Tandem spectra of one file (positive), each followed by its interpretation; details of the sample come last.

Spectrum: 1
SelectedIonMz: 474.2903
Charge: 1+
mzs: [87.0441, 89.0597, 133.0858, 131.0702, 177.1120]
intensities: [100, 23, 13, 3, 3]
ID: C20H44NO11+; most likely C20H40O11 as [M+NH4]+. No structure assigned. Estimated probability 1.00. Eluted at 3.1 min.
Peaks: 89.0597 = C4H9O2+; 87.0441 = C4H7O2+
Candidates for C20H40O11 [M+NH4]+, with the chance of each: 0.23 CC(=O)OCCOCCOCCOCCOCCOCCOCCOCCOCCO (in silico); 0.77 none of these

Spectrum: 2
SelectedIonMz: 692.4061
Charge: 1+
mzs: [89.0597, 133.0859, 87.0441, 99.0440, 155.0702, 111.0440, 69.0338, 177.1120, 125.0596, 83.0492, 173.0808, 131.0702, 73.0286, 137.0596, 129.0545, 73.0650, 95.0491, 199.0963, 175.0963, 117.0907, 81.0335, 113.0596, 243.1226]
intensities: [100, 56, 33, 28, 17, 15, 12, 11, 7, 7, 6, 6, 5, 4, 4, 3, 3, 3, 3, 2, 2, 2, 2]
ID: C30H62NO16+; most likely C30H58O16 as [M+NH4]+. No structure assigned. Estimated probability 0.98. Eluted at 3.1 min.
Peaks: 177.1120 = C8H17O4+; 173.0808 = C8H13O4+; 155.0702 = C8H11O3+; 131.0702 = C6H11O3+; 125.0596 = C7H9O2+; 111.0440 = C6H7O2+; 99.0440 = C5H7O2+; 89.0597 = C4H9O2+; 87.0441 = C4H7O2+; 83.0492 = C5H7O+; 73.0286 = C3H5O2+; 69.0338 = C4H5O+

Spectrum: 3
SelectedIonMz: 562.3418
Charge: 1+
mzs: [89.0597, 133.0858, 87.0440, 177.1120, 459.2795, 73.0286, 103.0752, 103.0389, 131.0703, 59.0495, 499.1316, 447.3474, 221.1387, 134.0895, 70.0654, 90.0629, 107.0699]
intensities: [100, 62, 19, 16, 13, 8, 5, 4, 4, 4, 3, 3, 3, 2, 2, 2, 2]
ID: C24H52NO13+; most likely C24H48O13 as [M+NH4]+. No structure assigned. Estimated probability 0.93. Eluted at 3.2 min.
Peaks: 459.2795 = C20H43O11+ (C4H9NO2 lost); 177.1120 = C8H17O4+; 131.0703 = C6H11O3+; 103.0752 = C5H11O2+; 103.0389 = C4H7O3+; 89.0597 = C4H9O2+; 87.0440 = C4H7O2+; 73.0286 = C3H5O2+
Candidates for C24H48O13 [M+NH4]+, with the chance of each: 0.40 COC(=O)CCOCCOCCOCCOCCOCCOCCOCCOCCOCCOCCO; 0.04 O=C(O)CCCOCCOCCOCCOCCOCCOCCOCCOCCOCCOCCO (in silico); 0.56 none of these

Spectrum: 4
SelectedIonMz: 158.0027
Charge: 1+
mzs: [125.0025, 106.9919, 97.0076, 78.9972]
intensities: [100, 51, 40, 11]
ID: No annotation. Eluted at 3.2 min.

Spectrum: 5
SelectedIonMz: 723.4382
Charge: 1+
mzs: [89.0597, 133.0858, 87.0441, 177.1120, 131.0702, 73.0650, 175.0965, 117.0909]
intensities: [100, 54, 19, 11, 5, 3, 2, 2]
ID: [M+H]+ of C32H66O17: HO-PEG16-OH, OCCOCCOCCOCCOCCOCCOCCOCCOCCOCCOCCOCCOCCOCCOCCOCCO. Estimated probability 0.95. Eluted at 3.3 min.
Peaks: 177.1120 = C8H17O4+; 131.0702 = C6H11O3+; 89.0597 = C4H9O2+; 87.0441 = C4H7O2+
Candidates for C32H66O17 [M+H]+, with the chance of each: 0.95 HO-PEG16-OH, OCCOCCOCCOCCOCCOCCOCCOCCOCCOCCOCCOCCOCCOCCOCCOCCO; 0.05 none of these

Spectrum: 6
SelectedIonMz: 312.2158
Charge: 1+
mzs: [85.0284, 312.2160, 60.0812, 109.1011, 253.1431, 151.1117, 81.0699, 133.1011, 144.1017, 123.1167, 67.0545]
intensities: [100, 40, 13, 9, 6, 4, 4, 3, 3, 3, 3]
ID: Level 3: CAR 10:2 | C17H29NO4 | [M+H]+. Eluted at 3.4 min.
Peaks: 312.2160 = C17H30NO4+ (precursor); 253.1431 = C14H21O4+ (C3H9N lost); 109.1011 = C8H13+; 85.0284 = C4H5O2+; 60.0812 = C3H10N+

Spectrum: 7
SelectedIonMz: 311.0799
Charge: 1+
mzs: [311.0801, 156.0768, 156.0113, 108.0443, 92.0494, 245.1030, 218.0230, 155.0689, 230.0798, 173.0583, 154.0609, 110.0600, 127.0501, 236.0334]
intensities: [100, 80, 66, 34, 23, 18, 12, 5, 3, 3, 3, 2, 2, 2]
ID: Neutral formula C12H14N4O4S ([M+H]+); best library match Sulfadimethoxine, SMILES COc1cc(NS(=O)(=O)c2ccc(N)cc2)nc(OC)n1. The isomer Sulfadoxine (COc1ncnc(NS(=O)(=O)c2ccc(N)cc2)c1OC) fits about as well. Eluted at 3.6 min.
Peaks: 311.0801 = C12H15N4O4S+ (precursor); 245.1030 = C12H13N4O2+ (H2O2S lost); 218.0230 = C6H8N3O4S+ (C6H7N lost); 156.0768 = C6H10N3O2+ (C6H5NO2S lost); 156.0113 = C6H6NO2S+ (C6H9N3O2 lost); 154.0609 = C6H8N3O2+ (C6H7NO2S lost); 127.0501 = C5H7N2O2+ (C7H8N2O2S lost); 110.0600 = C6H8NO+; 108.0443 = C6H6NO+; 92.0494 = C6H6N+

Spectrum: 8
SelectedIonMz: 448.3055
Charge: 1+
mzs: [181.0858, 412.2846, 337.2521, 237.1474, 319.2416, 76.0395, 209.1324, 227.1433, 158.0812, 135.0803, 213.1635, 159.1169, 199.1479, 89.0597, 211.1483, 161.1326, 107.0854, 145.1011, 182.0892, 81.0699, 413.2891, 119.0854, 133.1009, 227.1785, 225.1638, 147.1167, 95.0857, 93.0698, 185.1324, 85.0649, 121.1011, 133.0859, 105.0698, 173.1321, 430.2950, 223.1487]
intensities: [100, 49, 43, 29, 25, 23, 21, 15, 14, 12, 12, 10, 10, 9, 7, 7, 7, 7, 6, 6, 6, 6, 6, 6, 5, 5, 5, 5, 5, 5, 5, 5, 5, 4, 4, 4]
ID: Composition C26H42NO5+; not identified further. Estimated probability 0.99. Eluted at 4.0 min.
Peaks: 430.2950 = C26H40NO4+ (H2O lost); 412.2846 = C26H38NO3+ (2 H2O lost); 337.2521 = C24H33O+ (C2H9NO4 lost); 319.2416 = C24H31+ (C2H11NO5 lost); 237.1474 = C14H21O3+; 227.1785 = C17H23+; 227.1433 = C16H19O+; 225.1638 = C17H21+; 223.1487 = C17H19+; 213.1635 = C16H21+; 211.1483 = C16H19+; 209.1324 = C16H17+; 199.1479 = C15H19+; 185.1324 = C14H17+; 181.0858 = C10H13O3+; 173.1321 = C13H17+; 161.1326 = C12H17+; 159.1169 = C12H15+; 158.0812 = C7H12NO3+; 147.1167 = C11H15+; 145.1011 = C11H13+; 135.0803 = C9H11O+; 119.0854 = C9H11+; 107.0854 = C8H11+; 105.0698 = C8H9+; 95.0857 = C7H11+; 93.0698 = C7H9+; 85.0649 = C5H9O+; 81.0699 = C6H9+; 76.0395 = C2H6NO2+

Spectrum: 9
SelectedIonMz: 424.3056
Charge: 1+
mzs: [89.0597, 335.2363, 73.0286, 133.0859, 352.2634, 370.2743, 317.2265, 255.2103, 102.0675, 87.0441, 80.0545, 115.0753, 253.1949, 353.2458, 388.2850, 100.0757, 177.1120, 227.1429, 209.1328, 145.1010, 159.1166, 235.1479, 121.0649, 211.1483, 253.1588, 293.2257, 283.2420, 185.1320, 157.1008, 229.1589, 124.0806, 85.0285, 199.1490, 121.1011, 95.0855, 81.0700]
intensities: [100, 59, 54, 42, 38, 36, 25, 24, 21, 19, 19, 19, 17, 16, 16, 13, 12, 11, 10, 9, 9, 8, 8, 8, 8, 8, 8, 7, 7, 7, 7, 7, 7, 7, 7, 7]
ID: Composition C24H42NO5+; not identified further. Estimated probability 0.95. Eluted at 4.1 min.
Peaks: 388.2850 = C24H38NO3+ (2 H2O lost); 370.2743 = C24H36NO2+ (3 H2O lost); 353.2458 = C24H33O2+ (H9NO3 lost); 352.2634 = C24H34NO+ (H8O4 lost); 335.2363 = C24H31O+ (H11NO4 lost); 293.2257 = C22H29+ (C2H13NO5 lost); 283.2420 = C21H31+ (C3H11NO5 lost); 229.1589 = C16H21O+ (C8H21NO4 lost); 227.1429 = C16H19O+ (C8H23NO4 lost); 211.1483 = C16H19+; 209.1328 = C16H17+; 199.1490 = C15H19+; 185.1320 = C14H17+; 159.1166 = C12H15+; 157.1008 = C12H13+; 145.1010 = C11H13+; 121.0649 = C8H9O+; 115.0753 = C6H11O2+; 95.0855 = C7H11+; 87.0441 = C4H7O2+; 85.0285 = C4H5O2+; 81.0700 = C6H9+; 73.0286 = C3H5O2+

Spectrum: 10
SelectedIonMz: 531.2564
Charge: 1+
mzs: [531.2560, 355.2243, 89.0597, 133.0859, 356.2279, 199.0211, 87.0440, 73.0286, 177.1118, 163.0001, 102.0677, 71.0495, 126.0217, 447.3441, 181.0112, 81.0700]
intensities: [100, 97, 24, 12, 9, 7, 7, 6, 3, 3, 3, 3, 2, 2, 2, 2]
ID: C27H40NaO9+; most likely C27H40O9 as [M+Na]+. No structure assigned. Estimated probability 0.92. Eluted at 4.2 min.
Peaks: 531.2560 = C27H40NaO9+ (precursor); 355.2243 = C21H32NaO3+ (C6H8O6 lost); 199.0211 = C6H8NaO6+; 89.0597 = C4H9O2+; 87.0440 = C4H7O2+; 73.0286 = C3H5O2+
Candidates for C27H40O9 [M+Na]+, with the chance of each: 0.39 CC12CCC(O)CC1=CCC1C2CCC2(C)C(C(=O)COC3OC(C(=O)O)C(O)C(O)C3O)CCC12; 0.04 CC(=O)C1(O)CCC2C3CCC4CC(OC5OC(C(=O)O)C(O)C(O)C5O)=CCC4(C)C3CCC21C; 0.57 none of these

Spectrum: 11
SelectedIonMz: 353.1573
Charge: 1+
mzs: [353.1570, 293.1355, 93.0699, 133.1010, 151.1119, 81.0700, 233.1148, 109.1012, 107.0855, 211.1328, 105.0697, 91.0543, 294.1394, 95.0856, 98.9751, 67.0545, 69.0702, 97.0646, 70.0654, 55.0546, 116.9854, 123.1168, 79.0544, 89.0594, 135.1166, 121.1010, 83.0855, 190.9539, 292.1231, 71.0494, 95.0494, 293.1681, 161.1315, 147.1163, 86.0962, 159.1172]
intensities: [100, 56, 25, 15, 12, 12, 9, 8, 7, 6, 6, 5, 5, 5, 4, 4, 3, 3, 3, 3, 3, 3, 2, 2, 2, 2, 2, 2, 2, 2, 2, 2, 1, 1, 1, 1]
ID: C16H26NaO7+; most likely C16H26O7 as [M+Na]+. No structure assigned. Estimated probability 0.92. Eluted at 4.2 min.
Peaks: 353.1570 = C16H26NaO7+ (precursor); 293.1355 = C14H22NaO5+ (C2H4O2 lost); 233.1148 = C12H18NaO3+ (C4H8O4 lost); 211.1328 = C12H19O3+ (C4H7NaO4 lost); 151.1119 = C10H15O+; 135.1166 = C10H15+; 123.1168 = C9H15+; 109.1012 = C8H13+; 107.0855 = C8H11+; 105.0697 = C8H9+; 97.0646 = C6H9O+; 95.0856 = C7H11+; 93.0699 = C7H9+; 91.0543 = C7H7+; 89.0594 = C4H9O2+; 83.0855 = C6H11+; 81.0700 = C6H9+; 79.0544 = C6H7+; 69.0702 = C5H9+; 67.0545 = C5H7+; 55.0546 = C4H7+

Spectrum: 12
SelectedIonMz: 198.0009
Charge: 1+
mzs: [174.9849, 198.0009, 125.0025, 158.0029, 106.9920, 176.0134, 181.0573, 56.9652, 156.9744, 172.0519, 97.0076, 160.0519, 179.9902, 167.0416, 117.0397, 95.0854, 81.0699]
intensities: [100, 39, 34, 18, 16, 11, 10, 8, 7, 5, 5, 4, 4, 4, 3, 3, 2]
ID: Not annotated. Eluted at 4.2 min.

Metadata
Organism: Homo sapiens
Acquired on: Q Exactive
Study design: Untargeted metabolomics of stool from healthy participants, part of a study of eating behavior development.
Material: stool
Clinical group: healthy
Extract: ethanol-water (9:1)
Method: C18 RP-UHPLC, Q Exactive, positive mode
Title: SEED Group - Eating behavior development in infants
